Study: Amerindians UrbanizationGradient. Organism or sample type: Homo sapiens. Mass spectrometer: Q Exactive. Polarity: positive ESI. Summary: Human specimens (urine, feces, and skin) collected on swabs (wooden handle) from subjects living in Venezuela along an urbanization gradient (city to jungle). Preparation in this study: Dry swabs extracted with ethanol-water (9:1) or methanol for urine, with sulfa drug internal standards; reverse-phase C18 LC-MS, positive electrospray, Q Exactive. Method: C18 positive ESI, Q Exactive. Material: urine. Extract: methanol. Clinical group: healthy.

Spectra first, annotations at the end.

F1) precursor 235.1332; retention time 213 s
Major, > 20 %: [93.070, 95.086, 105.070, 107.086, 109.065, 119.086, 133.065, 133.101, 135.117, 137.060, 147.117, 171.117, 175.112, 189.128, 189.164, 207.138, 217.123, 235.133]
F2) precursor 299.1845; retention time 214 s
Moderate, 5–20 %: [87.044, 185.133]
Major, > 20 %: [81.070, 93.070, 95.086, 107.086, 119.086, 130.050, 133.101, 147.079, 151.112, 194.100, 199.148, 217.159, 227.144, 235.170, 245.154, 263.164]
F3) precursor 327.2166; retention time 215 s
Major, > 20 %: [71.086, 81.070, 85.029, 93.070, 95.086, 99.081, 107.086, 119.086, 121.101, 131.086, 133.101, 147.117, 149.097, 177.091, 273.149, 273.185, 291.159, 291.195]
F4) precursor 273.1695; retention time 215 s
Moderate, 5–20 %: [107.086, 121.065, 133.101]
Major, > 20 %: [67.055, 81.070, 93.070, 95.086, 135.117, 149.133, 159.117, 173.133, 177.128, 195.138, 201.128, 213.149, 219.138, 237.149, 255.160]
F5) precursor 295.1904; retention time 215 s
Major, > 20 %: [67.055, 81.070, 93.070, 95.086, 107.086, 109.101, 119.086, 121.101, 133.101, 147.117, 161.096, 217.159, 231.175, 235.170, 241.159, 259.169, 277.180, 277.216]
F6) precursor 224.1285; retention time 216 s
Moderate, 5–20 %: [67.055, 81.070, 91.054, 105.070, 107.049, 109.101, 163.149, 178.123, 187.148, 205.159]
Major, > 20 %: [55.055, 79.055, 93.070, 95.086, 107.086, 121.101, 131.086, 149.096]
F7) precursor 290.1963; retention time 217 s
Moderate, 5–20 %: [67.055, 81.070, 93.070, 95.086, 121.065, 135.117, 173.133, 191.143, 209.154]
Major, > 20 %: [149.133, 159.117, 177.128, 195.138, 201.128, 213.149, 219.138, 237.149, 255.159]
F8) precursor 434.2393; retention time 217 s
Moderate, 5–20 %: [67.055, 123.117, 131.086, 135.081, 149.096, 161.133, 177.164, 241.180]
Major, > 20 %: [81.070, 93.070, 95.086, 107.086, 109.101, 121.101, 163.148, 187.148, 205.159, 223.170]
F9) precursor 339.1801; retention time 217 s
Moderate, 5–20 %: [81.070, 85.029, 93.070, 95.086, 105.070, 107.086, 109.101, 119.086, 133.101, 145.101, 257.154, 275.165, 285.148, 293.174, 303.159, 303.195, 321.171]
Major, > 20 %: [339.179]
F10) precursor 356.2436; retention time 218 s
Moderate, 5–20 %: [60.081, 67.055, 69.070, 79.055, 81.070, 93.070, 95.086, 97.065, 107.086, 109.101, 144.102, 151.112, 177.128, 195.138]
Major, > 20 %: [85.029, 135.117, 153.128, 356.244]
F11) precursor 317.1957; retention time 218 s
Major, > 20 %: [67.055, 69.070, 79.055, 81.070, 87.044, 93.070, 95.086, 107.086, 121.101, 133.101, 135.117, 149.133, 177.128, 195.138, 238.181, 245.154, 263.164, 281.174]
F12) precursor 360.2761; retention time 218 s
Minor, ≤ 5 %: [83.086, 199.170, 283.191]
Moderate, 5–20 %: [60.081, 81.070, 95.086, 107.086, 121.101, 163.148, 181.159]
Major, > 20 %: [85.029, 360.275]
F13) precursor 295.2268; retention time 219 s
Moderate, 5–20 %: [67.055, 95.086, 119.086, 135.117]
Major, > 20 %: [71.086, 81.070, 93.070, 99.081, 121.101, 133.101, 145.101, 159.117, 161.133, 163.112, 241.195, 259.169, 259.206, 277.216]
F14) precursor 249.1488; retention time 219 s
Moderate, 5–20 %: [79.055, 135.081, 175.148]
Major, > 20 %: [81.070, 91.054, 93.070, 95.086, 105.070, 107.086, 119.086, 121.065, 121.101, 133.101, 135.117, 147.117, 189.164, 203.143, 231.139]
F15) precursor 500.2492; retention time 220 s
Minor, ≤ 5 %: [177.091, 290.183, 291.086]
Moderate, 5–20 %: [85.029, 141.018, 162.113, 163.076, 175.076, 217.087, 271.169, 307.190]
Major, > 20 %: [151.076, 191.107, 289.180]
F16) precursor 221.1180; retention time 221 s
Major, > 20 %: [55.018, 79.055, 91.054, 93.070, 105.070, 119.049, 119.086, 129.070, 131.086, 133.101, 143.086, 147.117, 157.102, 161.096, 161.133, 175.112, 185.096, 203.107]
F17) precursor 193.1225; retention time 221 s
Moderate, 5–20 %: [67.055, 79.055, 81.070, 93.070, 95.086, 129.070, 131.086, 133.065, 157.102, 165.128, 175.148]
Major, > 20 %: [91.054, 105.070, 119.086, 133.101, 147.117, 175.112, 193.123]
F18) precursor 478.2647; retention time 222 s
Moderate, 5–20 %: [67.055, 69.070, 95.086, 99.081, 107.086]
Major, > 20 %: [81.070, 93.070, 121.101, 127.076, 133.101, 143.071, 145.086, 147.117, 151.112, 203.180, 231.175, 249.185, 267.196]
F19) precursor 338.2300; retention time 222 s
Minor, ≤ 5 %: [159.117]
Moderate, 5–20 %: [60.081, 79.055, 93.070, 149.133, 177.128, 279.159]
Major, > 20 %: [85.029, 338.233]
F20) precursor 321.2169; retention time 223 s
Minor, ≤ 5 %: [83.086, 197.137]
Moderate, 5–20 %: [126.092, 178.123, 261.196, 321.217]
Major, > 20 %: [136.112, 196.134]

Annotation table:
F1 (235.1332): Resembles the [M+H]+ spectrum of Terrecyclic Acid (C=C1C(=O)CC2C3CCC(C(=O)O)C12CC3(C)C, m/z 249.1485); the precursor differs by -CH2. Likely C14H18O3, observed as [M+H]+. Treat the relationship as a lead only.
Fragment ions: 93.070 C7H9+; 95.086 C7H11+; 105.070 C8H9+; 107.086 C8H11+; 109.065 C7H9O+; 119.086 C9H11+; 133.065 C9H9O+; 133.101 C10H13+; 135.117 C10H15+; 137.060 C8H9O2+ loss of C6H10O; 147.117 C11H15+ loss of C3H4O3; 171.117 C13H15+ loss of CH2O2 + H2O; 175.112 C12H15O+ loss of C2H4O2; 189.128 C13H17O+ loss of CH2O2; 207.138 C13H19O2+ loss of CO; 217.123 C14H17O2+ loss of H2O; 235.133 C14H19O3+ precursor
F2 (299.1845): Ion formula C16H27O5+; adduct and structure open.
Fragment ions: 81.070 C6H9+; 87.044 C4H7O2+; 93.070 C7H9+; 95.086 C7H11+; 107.086 C8H11+; 119.086 C9H11+; 133.101 C10H13+; 151.112 C10H15O+; 185.133 C14H17+; 199.148 C15H19+; 217.159 C15H21O+ loss of CH6O4; 227.144 C16H19O+ loss of H8O4; 235.170 C15H23O2+ loss of CH2O2 + H2O; 245.154 C16H21O2+ loss of 3 H2O; 263.164 C16H23O3+ loss of 2 H2O
F3 (327.2166): Ion formula C18H31O5+; adduct and structure open.
Fragment ions: 71.086 C5H11+; 81.070 C6H9+; 85.029 C4H5O2+; 93.070 C7H9+; 95.086 C7H11+; 99.081 C6H11O+; 107.086 C8H11+; 119.086 C9H11+; 121.101 C9H13+; 131.086 C10H11+; 133.101 C10H13+; 147.117 C11H15+; 149.097 C10H13O+; 177.091 C11H13O2+; 273.185 C18H25O2+ loss of 3 H2O; 291.195 C18H27O3+ loss of 2 H2O
F4 (273.1695): C14H25O5+; most likely C14H24O5 as [M+H]+. No structure assigned.
Possible structures for C14H24O5 [M+H]+ (probability): 8-[5-(carboxymethyl)oxolan-2-yl]octanoic acid, O=C(O)CCCCCCCC1CCC(CC(=O)O)O1, p=0.34; something else, p=0.66
Fragment ions: 67.055 C5H7+; 81.070 C6H9+; 93.070 C7H9+; 95.086 C7H11+; 107.086 C8H11+; 121.065 C8H9O+; 133.101 C10H13+; 135.117 C10H15+; 149.133 C11H17+; 159.117 C12H15+; 173.133 C13H17+; 177.128 C12H17O+ loss of C2H8O4; 195.138 C12H19O2+ loss of C2H6O3; 201.128 C14H17O+ loss of H8O4; 213.149 C12H21O3+ loss of C2H4O2; 219.138 C14H19O2+ loss of 3 H2O; 237.149 C14H21O3+ loss of 2 H2O; 255.160 C14H23O4+ loss of H2O
F5 (295.1904): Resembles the [M+H-H2O]+ spectrum of FA 18:2;O3 (m/z 311.2217); the precursor differs by -CH4. Ion formula C17H27O4+. The scaffold is a hypothesis.
Fragment ions: 67.055 C5H7+; 81.070 C6H9+; 93.070 C7H9+; 95.086 C7H11+; 107.086 C8H11+; 109.101 C8H13+; 119.086 C9H11+; 121.101 C9H13+; 133.101 C10H13+; 147.117 C11H15+; 161.096 C11H13O+; 235.170 C15H23O2+ loss of C2H4O2; 241.159 C17H21O+ loss of 3 H2O; 259.169 C17H23O2+ loss of 2 H2O; 277.180 C17H25O3+ loss of H2O
F6 (224.1285): Ion formula C12H18NO3+; adduct and structure open. Class: Carboxylic acids and derivatives.
Fragment ions: 55.055 C4H7+; 67.055 C5H7+; 79.055 C6H7+; 81.070 C6H9+; 91.054 C7H7+; 93.070 C7H9+; 95.086 C7H11+; 105.070 C8H9+; 107.049 C7H7O+; 107.086 C8H11+; 109.101 C8H13+; 121.101 C9H13+; 131.086 C10H11+ loss of C2H7NO3; 149.096 C10H13O+ loss of C2H5NO2; 178.123 C11H16NO+ loss of CH2O2
F7 (290.1963): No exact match. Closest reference: FA 13:1;O3 ([M+NH4]+ 278.1962), shifted by +12.0000 (+C). So [M+NH4]+ of C14H24O5. The link is tentative.
Fragment ions: 81.070 C6H9+; 93.070 C7H9+; 95.086 C7H11+; 121.065 C8H9O+; 135.117 C10H15+; 149.133 C11H17+; 159.117 C12H15+; 173.133 C13H17+; 177.128 C12H17O+; 191.143 C13H19O+ loss of CH9NO4; 195.138 C12H19O2+ loss of C2H9NO3; 201.128 C14H17O+ loss of H11NO4; 209.154 C13H21O2+ loss of CH7NO3; 213.149 C12H21O3+ loss of C2H7NO2; 219.138 C14H19O2+ loss of H9NO3; 237.149 C14H21O3+ loss of 2 H2O + NH3; 255.159 C14H23O4+ loss of H2O + NH3
F8 (434.2393): C20H36NO9+; most likely C20H32O9 as [M+NH4]+. No structure assigned. (p = 0.99).
Fragment ions: 67.055 C5H7+; 81.070 C6H9+; 93.070 C7H9+; 95.086 C7H11+; 107.086 C8H11+; 109.101 C8H13+; 121.101 C9H13+; 123.117 C9H15+; 131.086 C10H11+; 135.081 C9H11O+; 149.096 C10H13O+; 161.133 C12H17+; 163.148 C12H19+; 177.164 C13H21+; 187.148 C14H19+; 205.159 C14H21O+; 223.170 C14H23O2+; 241.180 C14H25O3+
F9 (339.1801): Ion formula C18H27O6+; adduct and structure open.
Fragment ions: 81.070 C6H9+; 85.029 C4H5O2+; 93.070 C7H9+; 95.086 C7H11+; 105.070 C8H9+; 107.086 C8H11+; 109.101 C8H13+; 119.086 C9H11+; 133.101 C10H13+; 145.101 C11H13+; 257.154 C17H21O2+ loss of CH6O4; 275.165 C17H23O3+ loss of CH2O2 + H2O; 285.148 C18H21O3+ loss of 3 H2O; 293.174 C17H25O4+ loss of CH2O2; 303.159 C18H23O4+ loss of 2 H2O; 321.171 C18H25O5+ loss of H2O; 339.179 C18H27O6+ precursor
F10 (356.2436): Level 3: CAR 12:2;O | C19H33NO5 | [M+H]+.
Fragment ions: 60.081 C3H10N+; 67.055 C5H7+; 69.070 C5H9+; 79.055 C6H7+; 81.070 C6H9+; 85.029 C4H5O2+; 93.070 C7H9+; 95.086 C7H11+; 97.065 C6H9O+; 107.086 C8H11+; 109.101 C8H13+; 135.117 C10H15+; 144.102 C7H14NO2+; 151.112 C10H15O+; 153.128 C10H17O+; 177.128 C12H17O+; 195.138 C12H19O2+; 356.244 C19H34NO5+ precursor
F11 (317.1957): C16H29O6+; most likely C16H28O6 as [M+H]+. No structure assigned. (p = 0.77).
Fragment ions: 67.055 C5H7+; 69.070 C5H9+; 79.055 C6H7+; 81.070 C6H9+; 87.044 C4H7O2+; 93.070 C7H9+; 95.086 C7H11+; 107.086 C8H11+; 121.101 C9H13+; 133.101 C10H13+; 135.117 C10H15+; 149.133 C11H17+; 195.138 C12H19O2+; 245.154 C16H21O2+ loss of H8O4; 263.164 C16H23O3+ loss of 3 H2O; 281.174 C16H25O4+ loss of 2 H2O
F12 (360.2761): acylcarnitine; CAR 12:0;O; C19H37NO5; [M+H]+.
Fragment ions: 60.081 C3H10N+; 81.070 C6H9+; 83.086 C6H11+; 85.029 C4H5O2+; 95.086 C7H11+; 107.086 C8H11+; 121.101 C9H13+; 163.148 C12H19+; 181.159 C12H21O+; 199.170 C12H23O2+; 283.191 C16H27O4+ loss of C3H11NO; 360.275 C19H38NO5+ precursor
F13 (295.2268): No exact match. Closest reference: FA 18:2;O ([M+H]+ 297.2424), shifted by -2.0157 (-H2). So [M+H]+ of C18H30O3. The scaffold is a hypothesis.
Fragment ions: 67.055 C5H7+; 71.086 C5H11+; 81.070 C6H9+; 93.070 C7H9+; 95.086 C7H11+; 99.081 C6H11O+; 119.086 C9H11+; 121.101 C9H13+; 133.101 C10H13+; 135.117 C10H15+; 145.101 C11H13+; 159.117 C12H15+; 161.133 C12H17+; 163.112 C11H15O+; 241.195 C18H25+ loss of 3 H2O; 259.206 C18H27O+ loss of 2 H2O; 277.216 C18H29O2+ loss of H2O
F14 (249.1488): C15H21O3+; most likely C15H20O3 as [M+H]+. No structure assigned. (p = 0.75).
Fragment ions: 79.055 C6H7+; 81.070 C6H9+; 91.054 C7H7+; 93.070 C7H9+; 95.086 C7H11+; 105.070 C8H9+; 107.086 C8H11+; 119.086 C9H11+; 121.065 C8H9O+; 121.101 C9H13+; 133.101 C10H13+; 135.081 C9H11O+; 135.117 C10H15+; 147.117 C11H15+; 175.148 C13H19+ loss of C2H2O3; 203.143 C14H19O+ loss of CH2O2; 231.139 C15H19O2+ loss of H2O
F15 (500.2492): C24H38NO10+; most likely C24H34O10 as [M+NH4]+. No structure assigned. (p = 0.99).
Fragment ions: 85.029 C4H5O2+; 141.018 C6H5O4+; 151.076 C9H11O2+; 162.113 C7H16NO3+; 163.076 C10H11O2+; 175.076 C11H11O2+; 177.091 C11H13O2+; 191.107 C12H15O2+; 217.087 C13H13O3+; 271.169 C18H23O2+; 289.180 C18H25O3+; 307.190 C18H27O4+
F16 (221.1180): Level 3: related to the [M+H-2H2O]+ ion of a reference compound, C=C1C(=O)OC2C1CCC(C)C(CCC(=O)O)C2(C)O, with -C2H2 (-26.0157 Da). That gives C13H17O3+. The formula is firmer than the structure.
Fragment ions: 55.018 C3H3O+; 79.055 C6H7+; 91.054 C7H7+; 93.070 C7H9+; 105.070 C8H9+; 119.049 C8H7O+; 119.086 C9H11+; 129.070 C10H9+ loss of C3H8O3; 131.086 C10H11+ loss of C3H6O3; 133.101 C10H13+ loss of C3H4O3; 143.086 C11H11+ loss of C2H6O3; 147.117 C11H15+ loss of C2H2O3; 157.102 C12H13+ loss of CH2O2 + H2O; 161.096 C11H13O+ loss of C2H4O2; 175.112 C12H15O+ loss of CH2O2; 185.096 C13H13O+ loss of 2 H2O; 203.107 C13H15O2+ loss of H2O
F17 (193.1225): Ion formula C12H17O2+; adduct and structure open.
Fragment ions: 67.055 C5H7+; 79.055 C6H7+; 81.070 C6H9+; 91.054 C7H7+; 93.070 C7H9+; 95.086 C7H11+ loss of C5H6O2; 105.070 C8H9+ loss of C4H8O2; 119.086 C9H11+ loss of C3H6O2; 129.070 C10H9+ loss of C2H8O2; 131.086 C10H11+ loss of C2H6O2; 133.065 C9H9O+ loss of C3H8O; 133.101 C10H13+ loss of C2H4O2; 147.117 C11H15+ loss of CH2O2; 157.102 C12H13+ loss of 2 H2O; 165.128 C11H17O+ loss of CO; 175.112 C12H15O+ loss of H2O; 193.123 C12H17O2+ precursor
F18 (478.2647): C22H40NO10+; most likely C22H36O10 as [M+NH4]+. No structure assigned. (p = 1.00).
Fragment ions: 67.055 C5H7+; 69.070 C5H9+; 81.070 C6H9+; 93.070 C7H9+; 95.086 C7H11+; 99.081 C6H11O+; 107.086 C8H11+; 121.101 C9H13+; 127.076 C7H11O2+; 133.101 C10H13+; 143.071 C7H11O3+; 145.086 C7H13O3+; 147.117 C11H15+; 151.112 C10H15O+; 203.180 C15H23+; 231.175 C16H23O+; 249.185 C16H25O2+; 267.196 C16H27O3+
F19 (338.2300): Ion formula C19H32NO4+; adduct and structure open. Class: Fatty Acyls.
Fragment ions: 60.081 C3H10N+; 79.055 C6H7+; 85.029 C4H5O2+; 93.070 C7H9+; 149.133 C11H17+; 159.117 C12H15+; 177.128 C12H17O+; 279.159 C16H23O4+ loss of C3H9N; 338.233 C19H32NO4+ precursor
F20 (321.2169): Tentative composition C18H29N2O3+.
Fragment ions: 83.086 C6H11+; 126.092 C7H12NO+; 136.112 C9H14N+; 178.123 C11H16NO+; 196.134 C11H18NO2+; 261.196 C16H25N2O+ loss of C2H4O2; 321.217 C18H29N2O3+ precursor
